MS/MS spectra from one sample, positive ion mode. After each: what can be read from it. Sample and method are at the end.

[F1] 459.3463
{52.9870, 6}|{81.0701, 14} C6H9+|{93.0700, 16} C7H9+|{95.0854, 30} C7H11+|{107.0858, 13} C8H11+|{109.1011, 27} C8H13+|{121.1010, 11} C9H13+|{131.0859, 9} C10H11+|{133.1010, 9} C10H13+|{135.0808, 7} C9H11O+|{135.1163, 11} C10H15+|{145.1005, 9} C11H13+|{147.1175, 8} C11H15+|{155.1061, 8} C9H15O2+|{159.1162, 10} C12H15+|{161.0959, 9} C11H13O+|{161.1320, 10} C12H17+|{163.1481, 11} C12H19+|{165.1270, 8} C11H17O+|{173.1326, 13} C13H17+|{175.1121, 9} C12H15O+|{175.1483, 11} C13H19+|{187.1490, 14} C14H19+|{189.1632, 14} C14H21+|{199.1486, 8} C15H19+|{201.1647, 9} C15H21+|{203.0899, 8}|{250.2132, 8}|{459.3493, 100} precursor
Assignment: The ion is C29H47O4+. Elutes at 4.6 min.

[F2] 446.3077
{75.0266, 100} C3H7S+|{92.0528, 30} C3H10NS+|{133.1009, 4}|{147.1174, 7} C11H15+|{159.1170, 11} C12H15+|{161.1325, 10} C12H17+|{173.1325, 3}|{174.0943, 4} C8H16NOS+|{213.1636, 4} C16H21+|{319.2426, 3}|{337.2530, 16} C24H33O+|{428.2980, 15} C27H42NOS+ loss of H2O|{446.3087, 23} precursor
Assignment: Ion formula probably C27H44NO2S+. Elutes at 4.7 min.
Ranked candidates: 17% CSCCNC(=O)CCC(C)C1CCC2C3C(O)C(O)C4CC(O)CCC4(C)C3CCC12C as [M+H-2H2O]+; 6% CSCCNC(=O)CCC(C)C1CCC2C3C(O)CC4CC(=O)CCC4(C)C3CCC12C as [M+H-H2O]+ (in silico); 77% other

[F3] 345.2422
{81.0700, 29} C6H9+|{93.0702, 11} C7H9+|{95.0857, 29} C7H11+|{105.0701, 53} C8H9+|{107.0854, 26} C8H11+|{109.1010, 20} C8H13+|{117.0703, 7} C9H9+|{119.0850, 8} C9H11+|{121.1013, 14} C9H13+|{123.1163, 6} C9H15+|{131.0861, 9} C10H11+|{133.1012, 23} C10H13+|{135.1171, 27} C10H15+|{145.1008, 8} C11H13+|{147.1171, 36} C11H15+|{149.1324, 11} C11H17+|{157.1014, 11} C12H13+|{159.1169, 76} C12H15+|{161.1324, 14} C12H17+|{163.1492, 7}|{173.1321, 26} C13H17+|{177.1270, 6} C12H17O+|{185.1329, 7} C14H17+|{187.1109, 7} C13H15O+|{199.1485, 6} C15H19+|{211.1869, 6}|{253.1940, 66}|{254.1992, 8}|{263.3246, 5}|{271.2054, 40} C19H27O+ loss of C3H6O2|{299.2362, 12} C21H31O+ loss of CH2O2|{309.2213, 32} C22H29O+ loss of 2 H2O|{327.2316, 100} C22H31O2+ loss of H2O|{328.2352, 21}|{336.6737, 7}|{345.2426, 99} precursor
Assignment: The ion is C22H33O3+. Elutes at 4.7 min.
Ranked candidates: 17% Dinorhyocholic acid, CC(C(=O)O)C1CCC2C3C(O)C(O)C4CC(O)CCC4(C)C3CCC12C as [M+H-2H2O]+; 9% CC1C(=O)OC2CC3C4CCC5CC6OC6CC5(C)C4CCC3(C)C21 as [M+H]+; 7% CC1C(=O)OC2CC3C4CCC5CC(O)C(O)CC5(C)C4CCC3(C)C21 as [M+H-H2O]+; 4% CC(C(=O)O)C1CCC2C3CC(=O)C45CC4CCC5(C)C3CCC12C as [M+H]+; 4% CC1C(=O)OC2CC3C4CCC5CC(=O)CCC5(C)C4CCC3(C)C21 as [M+H]+; 59% other

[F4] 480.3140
{75.0265, 78} C3H7S+|{81.0700, 23} C6H9+|{93.0700, 17} C7H9+|{95.0855, 36} C7H11+|{107.0855, 25} C8H11+|{109.1010, 27} C8H13+|{121.1012, 18} C9H13+|{135.1167, 16} C10H15+|{143.0856, 14} C11H11+|{145.1012, 32} C11H13+|{147.1166, 23} C11H15+|{157.1015, 30} C12H13+|{159.1171, 32} C12H15+|{161.1321, 22} C12H17+|{171.1170, 16} C13H15+|{197.1320, 23} C15H17+|{199.1476, 19} C15H19+|{209.1324, 20} C16H17+|{211.1481, 18} C16H19+|{213.1643, 15} C16H21+|{223.1477, 14} C17H19+|{225.1633, 15} C17H21+|{241.1583, 17} C17H21O+|{251.1795, 14} C19H23+|{269.1894, 20} C19H25O+|{297.2580, 14} C22H33+|{305.2111, 17} C19H29O3+|{307.2416, 75}|{317.2270, 26} C24H29+|{325.2524, 49} C23H33O+|{335.2367, 68} C24H31O+|{353.2471, 33} C24H33O2+|{432.3087, 16}|{444.2936, 15} C27H42NO2S+ loss of 2 H2O|{462.3039, 15} C27H44NO3S+ loss of H2O|{480.3148, 100} precursor
Assignment: Ion C27H46NO4S+, likely [M+H]+ of C27H45NO4S; structure open. Likely class: Steroids and steroid derivatives. Elutes at 4.7 min.
Ranked candidates for C27H45NO4S [M+H]+: 11% CSCCNC(=O)C=CC(C)C1CCC2C3C(O)C(O)C4CC(O)CCC4(C)C3CCC12C (in silico); 4% CSCCNC(=O)CC=C(C)C1CCC2C3C(O)CC4CC(O)CCC4(C)C3CC(O)C12C (in silico); 85% other

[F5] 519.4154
{86.0968, 23} C5H12N+|{128.1076, 23} C7H14NO+|{145.1335, 100} C7H17N2O+|{149.1325, 4}|{335.2314, 4}|{483.3963, 33}|{484.4018, 4}|{501.4055, 26} C31H53N2O3+ loss of H2O|{502.4051, 5}
Assignment: Ion C31H55N2O4+, likely [M+H]+ of C31H54N2O4; structure open. Likely class: Steroids and steroid derivatives. Elutes at 4.7 min.
Ranked candidates for C31H54N2O4 [M+H]+: 20% CC(=O)NCCCCCNC(=O)CCC(C)C1CCC2C3CCC4CC(O)CCC4(C)C3CC(O)C12C (in silico); 4% CC(=O)NCCCCCNC(=O)CCC(C)C1CCC2C3CC(O)C4CC(O)CCC4(C)C3CCC12C (in silico); 76% other

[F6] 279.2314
{55.0547, 5} C4H7+|{67.0546, 76} C5H7+|{69.0702, 10} C5H9+|{79.0544, 5} C6H7+|{81.0700, 98} C6H9+|{82.0735, 5}|{83.0858, 3}|{93.0699, 11} C7H9+|{95.0855, 100} C7H11+|{96.0888, 4}|{97.0650, 3}|{107.0856, 13} C8H11+|{109.1011, 43} C8H13+|{121.1014, 10} C9H13+|{123.1168, 24} C9H15+|{135.1166, 18} C10H15+|{137.1326, 16} C10H17+|{145.1016, 3}|{147.1168, 3}|{149.1326, 5} C11H17+|{151.1483, 3}|{159.1165, 5}|{163.1484, 4} C12H19+|{171.1166, 10}|{173.1322, 10}|{177.1268, 4}|{181.1017, 4}|{183.1164, 4}|{195.1168, 4}|{195.1364, 3}|{209.1327, 9}|{209.1528, 3}|{219.0570, 10}|{223.1483, 15}|{237.1640, 4}
Assignment: The ion is C18H31O2+. Elutes at 4.8 min.

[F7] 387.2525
{81.0700, 8} C6H9+|{93.0700, 9} C7H9+|{95.0855, 10} C7H11+|{105.0699, 6} C8H9+|{107.0854, 20} C8H11+|{109.1014, 5} C8H13+|{121.1009, 8} C9H13+|{131.0853, 5} C10H11+|{133.1010, 8} C10H13+|{135.0803, 6} C9H11O+|{135.1168, 16} C10H15+|{145.1011, 16} C11H13+|{147.1166, 10} C11H15+|{157.1015, 8} C12H13+|{159.1161, 8} C12H15+|{173.0966, 8} C12H13O+|{173.1316, 7} C13H17+|{175.1117, 17} C12H15O+|{181.1223, 6} C11H17O2+|{185.1320, 6} C14H17+|{193.1210, 5}|{195.1389, 6} C12H19O2+|{211.1489, 6} C16H19+|{225.1622, 4}|{305.2276, 5}|{323.2341, 6}|{333.2202, 7} C24H29O+ loss of 3 H2O|{341.2473, 20} C23H33O2+ loss of CH2O2|{351.2322, 35} C24H31O2+ loss of 2 H2O|{369.2425, 62} C24H33O3+ loss of H2O|{370.2459, 7}|{383.2096, 4}|{387.2525, 100} precursor
Assignment: Ion C24H35O4+, likely [M+H]+ of C24H34O4; structure open. Likely class: Steroids and steroid derivatives. Elutes at 4.8 min.
Ranked candidates: 8% CC(CCC(=O)O)C1CCC2C3C(=O)C=C4C=C(O)CCC4(C)C3CCC12C as [M+H]+; 5% 2beta,3beta-Dihydroxy-6-oxo-5alpha-chol-7-en-24-oic acid, CC(CCC(=O)O)C1CCC2C3=CC(=O)C4CC(O)C(O)CC4(C)C3CCC21C as [M+H-H2O]+; 4% CC(CCC(=O)O)C1CCC2C3C(=O)C(O)C4CC(=O)CCC4(C)C3CCC12C as [M+H-H2O]+; 4% CC(CCC(=O)O)C1CCC2C3CC(=O)C4=CC(=O)CCC4(C)C3CCC12C as [M+H]+ (in silico); 79% other

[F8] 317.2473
{69.0701, 8} C5H9+|{79.0544, 8} C6H7+|{81.0700, 25} C6H9+|{85.0649, 9} C5H9O+|{93.0699, 30} C7H9+|{95.0855, 46} C7H11+|{105.0699, 10} C8H9+|{107.0855, 43} C8H11+|{109.1012, 26} C8H13+|{119.0854, 13} C9H11+|{121.1012, 35} C9H13+|{123.1168, 14} C9H15+|{131.0853, 8} C10H11+|{133.1012, 22} C10H13+|{135.1168, 21} C10H15+|{145.1013, 13} C11H13+|{147.1168, 28} C11H15+|{149.1325, 100} C11H17+|{151.1118, 9} C10H15O+|{153.0911, 6} C9H13O2+|{159.1170, 19} C12H15+|{161.1325, 22} C12H17+|{163.1482, 23} C12H19+|{173.1327, 18} C13H17+|{175.1482, 15} C13H19+|{177.1636, 19} C13H21+|{185.1320, 7} C14H17+|{187.1482, 14} C14H19+|{189.1634, 12} C14H21+|{199.1482, 8} C15H19+|{201.1633, 7} C15H21+|{207.1377, 7} C13H19O2+|{257.2265, 27} C19H29+ loss of C2H4O2|{281.2259, 21} C21H29+ loss of 2 H2O|{299.2365, 41} C21H31O+ loss of H2O|{317.2473, 77} precursor
Assignment: The ion is C21H33O2+. Elutes at 4.8 min.

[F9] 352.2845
{81.0699, 9} C6H9+|{85.0649, 15} C5H9O+|{95.0854, 10} C7H11+|{105.0698, 5} C8H9+|{107.0854, 12} C8H11+|{109.1010, 10} C8H13+|{119.0857, 4}|{121.1010, 4}|{131.0854, 8} C10H11+|{133.1014, 17} C10H13+|{145.1012, 10} C11H13+|{147.1168, 15} C11H15+|{149.1324, 8} C11H17+|{151.1118, 18} C10H15O+|{157.1011, 12} C12H13+|{159.1168, 16} C12H15+|{161.1328, 15} C12H17+|{163.1115, 4} C11H15O+|{173.1323, 12} C13H17+|{183.1176, 4} C14H15+|{185.1324, 10} C14H17+|{187.1480, 11} C14H19+|{199.1477, 13}|{211.1483, 5}|{225.1642, 9}|{239.1793, 4} C18H23+|{241.1930, 4}|{255.2097, 5} C19H27+ loss of C2H11NO3|{273.2215, 10} C19H29O+ loss of C2H9NO2|{281.2259, 39} C21H29+ loss of H9NO3|{299.2363, 100} C21H31O+ loss of 2 H2O + NH3|{300.2397, 13}|{317.2126, 4}|{317.2476, 90} C21H33O2+ loss of H2O + NH3|{318.2497, 13}|{352.2839, 11} precursor
Assignment: Ion C21H38NO3+, likely [M+NH4]+ of C21H34O3; structure open. Likely class: Steroids and steroid derivatives. Elutes at 4.8 min.
Ranked candidates for C21H34O3 [M+NH4]+: 14% 5alpha-pregnan-3alpha,11beta-diol-20-one, CC(=O)C1CCC2C3CCC4CC(O)CCC4(C)C3C(O)CC12C; 10% CC(=O)C1CCC2C3CC(O)C4CC(O)CCC4(C)C3CCC12C; 4% 3alpha,12alpha-Dihydroxy-5beta-pregnan-20-one, CC(=O)C1CCC2C3CCC4CC(O)CCC4(C)C3CC(O)C12C; 4% CC(=O)C1(O)CCC2C3CCC4CC(O)CCC4(C)C3CCC21C; 68% other

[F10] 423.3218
{67.0545, 10} C5H7+|{69.0703, 7} C5H9+|{81.0701, 29} C6H9+|{93.0698, 13} C7H9+|{95.0854, 37} C7H11+|{98.0597, 8} C5H8NO+|{105.0699, 9} C8H9+|{107.0855, 8} C8H11+|{109.1014, 7} C8H13+|{114.0913, 100} C6H12NO+|{115.0866, 36} C5H11N2O+|{117.0698, 6} C9H9+|{119.0855, 10} C9H11+|{121.1012, 13} C9H13+|{123.1165, 6} C9H15+|{130.0646, 6} C9H8N+|{131.0852, 24} C10H11+|{131.1177, 61} C6H15N2O+|{133.1006, 11} C10H13+|{135.1164, 9} C10H15+|{145.1006, 12} C11H13+|{147.0806, 11} C10H11O+|{147.1167, 11} C11H15+|{155.0856, 7} C12H11+|{157.0971, 51} C7H13N2O2+|{159.1163, 21} C12H15+|{173.0958, 10} C12H13O+|{173.1326, 12} C13H17+|{187.1113, 7} C13H15O+|{229.1950, 24} C17H25+|{237.1624, 6}|{257.1903, 52}|{387.3006, 23} C24H39N2O2+ loss of 2 H2O|{405.2610, 21}|{405.3110, 75} C24H41N2O3+ loss of H2O|{423.3214, 99} precursor
Assignment: Ion C24H43N2O4+, likely [M+H]+ of C24H42N2O4; structure open. Elutes at 4.8 min.

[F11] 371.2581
{81.0701, 14} C6H9+|{93.0700, 5} C7H9+|{95.0855, 16} C7H11+|{99.0802, 3}|{105.0694, 3} C8H9+|{107.0854, 5} C8H11+|{109.1014, 4} C8H13+|{121.0645, 5} C8H9O+|{121.1014, 4} C9H13+|{131.0857, 5} C10H11+|{133.1010, 11} C10H13+|{135.0809, 4}|{135.1168, 14} C10H15+|{143.0852, 5} C11H11+|{145.1013, 10} C11H13+|{147.1170, 12} C11H15+|{155.0859, 3} C12H11+|{157.1010, 20} C12H13+|{159.1168, 16} C12H15+|{161.0963, 4} C11H13O+|{171.1169, 4} C13H15+|{175.1118, 19} C12H15O+|{177.1273, 12} C12H17O+|{185.1328, 3} C14H17+|{195.1387, 4} C12H19O2+|{197.1326, 3} C15H17+|{199.1496, 3}|{211.1475, 3} C16H19+|{227.1810, 3}|{252.1862, 3}|{317.2156, 3}|{335.2379, 8} C24H31O+ loss of 2 H2O|{353.2472, 33} C24H33O2+ loss of H2O|{353.2853, 3}|{354.2499, 4}|{371.2581, 100} precursor
Assignment: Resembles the [M+H-2H2O]+ spectrum of Muricholic acid (CC(CCC(=O)O)C1CCC2C3C(O)C(O)C4CC(O)CCC4(C)C3CCC12C, m/z 373.2737); the precursor differs by -H2. Ion formula C24H35O3+. The formula is firmer than the structure. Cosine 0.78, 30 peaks. Elutes at 4.9 min.

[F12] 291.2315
{55.0547, 10} C4H7+|{67.0545, 21} C5H7+|{69.0702, 14} C5H9+|{79.0544, 12} C6H7+|{81.0700, 71} C6H9+|{83.0856, 16} C6H11+|{91.0543, 5} C7H7+|{93.0699, 38} C7H9+|{95.0855, 100} C7H11+|{97.1011, 9} C7H13+|{105.0698, 9} C8H9+|{107.0855, 66} C8H11+|{109.1012, 51} C8H13+|{119.0855, 17} C9H11+|{121.1011, 82} C9H13+|{123.1168, 48} C9H15+|{133.1010, 20} C10H13+|{135.1167, 47} C10H15+|{137.1323, 9} C10H17+|{139.0754, 9} C8H11O2+|{147.1168, 20} C11H15+|{149.1324, 35} C11H17+|{153.0909, 14} C9H13O2+|{161.1323, 17} C12H17+|{163.1119, 12} C11H15O+|{163.1482, 15} C12H19+|{167.1068, 15} C10H15O2+|{175.1483, 11} C13H19+|{181.1219, 19} C11H17O2+|{195.1381, 11} C12H19O2+ loss of C7H12|{229.1951, 10} C17H25+ loss of C2H6O2|{231.2108, 98} C17H27+ loss of C2H4O2|{232.2135, 7}|{255.2110, 18} C19H27+ loss of 2 H2O|{273.2204, 23} C19H29O+ loss of H2O|{291.2318, 62} precursor
Assignment: The ion is C19H31O2+. Elutes at 4.9 min.
Ranked candidates: 24% CC12CCC3C(CCC4CCCCC43C)C1CC(=O)OC2 as [M+H]+; 3% CC1(O)CCC2C(CCC3CCCCC32C)C1CCC(=O)O as [M+H-H2O]+; 73% other

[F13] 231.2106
{55.0547, 2} C4H7+|{67.0545, 7} C5H7+|{69.0701, 5} C5H9+|{79.0543, 4} C6H7+|{81.0700, 27} C6H9+|{83.0856, 5} C6H11+|{91.0540, 2} C7H7+|{93.0698, 12} C7H9+|{95.0855, 36} C7H11+|{96.0889, 1}|{97.1012, 3} C7H13+|{105.0696, 5} C8H9+|{107.0856, 16} C8H11+|{109.1012, 32} C8H13+|{110.1043, 1}|{119.0856, 6} C9H11+|{121.1011, 32} C9H13+|{122.1043, 1}|{123.1167, 18} C9H15+|{133.1011, 6} C10H13+ loss of C7H14|{135.1168, 36} C10H15+ loss of C7H12|{136.1200, 1}|{137.1324, 4} C10H17+ loss of C7H10|{147.1166, 14} C11H15+ loss of C6H12|{149.1326, 19} C11H17+ loss of C6H10|{161.1326, 17} C12H17+ loss of C5H10|{163.1477, 1}|{175.1481, 22} C13H19+ loss of C4H8|{189.1634, 4} C14H21+ loss of C3H6|{203.1787, 1}|{231.2107, 100} precursor
Assignment: The ion is C17H27+. Possibly an in-source product of F12. Elutes at 4.9 min.

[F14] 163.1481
{55.0547, 7} C4H7+|{67.0545, 6} C5H7+ loss of C7H12|{69.0703, 13} C5H9+ loss of C7H10|{72.9375, 11}|{79.0544, 15} C6H7+ loss of C6H12|{81.0701, 41} C6H9+ loss of C6H10|{83.0856, 8} C6H11+ loss of C6H8|{93.0699, 44} C7H9+ loss of C5H10|{95.0856, 28} C7H11+ loss of C5H8|{105.0703, 3}|{107.0856, 89} C8H11+ loss of C4H8|{108.0889, 6}|{113.9636, 31}|{116.9660, 3}|{121.1012, 39} C9H13+ loss of C3H6|{131.9747, 11}|{135.1168, 16} C10H15+ loss of C2H4|{139.9821, 6}|{140.9725, 3}|{163.1482, 100} precursor
Assignment: The ion is C12H19+. Elutes at 4.9 min.

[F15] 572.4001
{59.0496, 80} C3H7O+|{91.8623, 3}|{103.0754, 15} C5H11O2+|{117.0908, 7} C6H13O2+|{131.0703, 100} C6H11O3+|{532.4866, 4}
Assignment: Ion C27H58NO11+, likely [M+NH4]+ of C27H54O11; structure open. Elutes at 4.9 min.
Ranked candidates for C27H54O11 [M+NH4]+: 10% CC(O)COC(C)COC(C)COC(C)COC(C)COC(C)COC(C)COC(C)COC(C)C(=O)O (in silico); 8% CC(O)COC(C)COC(C)COC(C)C(=O)OC(C)COC(C)COC(C)COC(C)COC(C)CO; 7% CC(O)COC(C)COC(C)COC(C)COC(C)COC(C)COC(C)COC(C)COCCC(=O)O; 75% other

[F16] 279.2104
{55.0546, 2}|{67.0546, 8} C5H7+|{69.0700, 4} C5H9+|{81.0701, 15} C6H9+|{93.0697, 5} C7H9+|{95.0855, 16} C7H11+|{107.0852, 5} C8H11+|{109.1012, 7} C8H13+|{121.1009, 6} C9H13+|{122.1047, 4}|{123.1162, 3} C9H15+|{133.1012, 4} C10H13+|{135.1171, 2}|{157.1009, 5} C12H13+|{159.1162, 4} C12H15+|{169.1008, 4} C13H13+|{171.1168, 7} C13H15+|{181.1006, 5} C14H13+ loss of C7H14|{183.1166, 8} C14H15+ loss of C7H12|{185.1323, 4} C14H17+ loss of C7H10|{195.1167, 10} C15H15+ loss of C6H12|{197.1319, 6} C15H17+ loss of C6H10|{209.1326, 21} C16H17+ loss of C5H10|{210.1372, 2}|{211.1476, 4} C16H19+ loss of C5H8|{223.1483, 62} C17H19+ loss of C4H8|{224.1525, 8}|{237.1635, 13} C18H21+ loss of C3H6|{250.1711, 2}|{251.1793, 4} C19H23+ loss of C2H4|{279.2097, 100} precursor
Assignment: The ion is C21H27+. This ion alone may not settle the call. Elutes at 5.0 min.

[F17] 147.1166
{55.0547, 4} C4H7+ loss of C7H8|{64.9276, 2}|{67.0545, 2}|{69.0701, 2}|{79.0544, 2}|{91.0542, 11} C7H7+ loss of C4H8|{105.0699, 52} C8H9+ loss of C3H6|{106.0731, 4}|{119.0855, 60} C9H11+ loss of C2H4|{120.0888, 2}|{123.9643, 12}|{145.1008, 4}|{147.1168, 100} precursor
Assignment: The ion is C11H15+. Elutes at 5.1 min.

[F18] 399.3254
{67.0547, 7} C5H7+|{81.0701, 24} C6H9+|{93.0696, 12} C7H9+|{95.0857, 24} C7H11+|{105.0700, 7} C8H9+|{107.0854, 37} C8H11+|{109.1013, 34} C8H13+|{119.0855, 9} C9H11+|{121.1012, 12} C9H13+|{123.1165, 10} C9H15+|{127.1121, 18} C8H15O+|{131.0851, 9} C10H11+|{133.1008, 19} C10H13+|{135.1168, 25} C10H15+|{145.1012, 38} C11H13+|{147.1169, 23} C11H15+|{149.1331, 11} C11H17+|{157.1012, 11} C12H13+|{159.1174, 31} C12H15+|{161.1328, 10} C12H17+|{173.1325, 20} C13H17+|{175.1485, 7} C13H19+|{187.1485, 9} C14H19+|{199.1475, 20} C15H19+|{201.1636, 20} C15H21+|{213.1642, 26} C16H21+|{215.1795, 10} C16H23+|{227.1798, 8} C17H23+|{241.1964, 6}|{253.1947, 12} C19H25+|{255.2108, 21} C19H27+|{271.2051, 8} C19H27O+|{273.2192, 8}|{381.3156, 100} C27H41O+ loss of H2O|{382.3192, 9}|{399.3260, 87} precursor
Assignment: The ion is C27H43O2+. Likely class: Steroids and steroid derivatives. Elutes at 5.1 min.

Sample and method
Sample origin: Rattus norvegicus
Acquired on: Q Exactive
Run details: material: cecum; method: C18 reverse phase, positive mode, Q Exactive; extract: 50% MeOH; setting: site NY
Data set: CMI - SEED - Cecum Metabolomics
Keywords: rat, cecum, SEED, CMI
Repository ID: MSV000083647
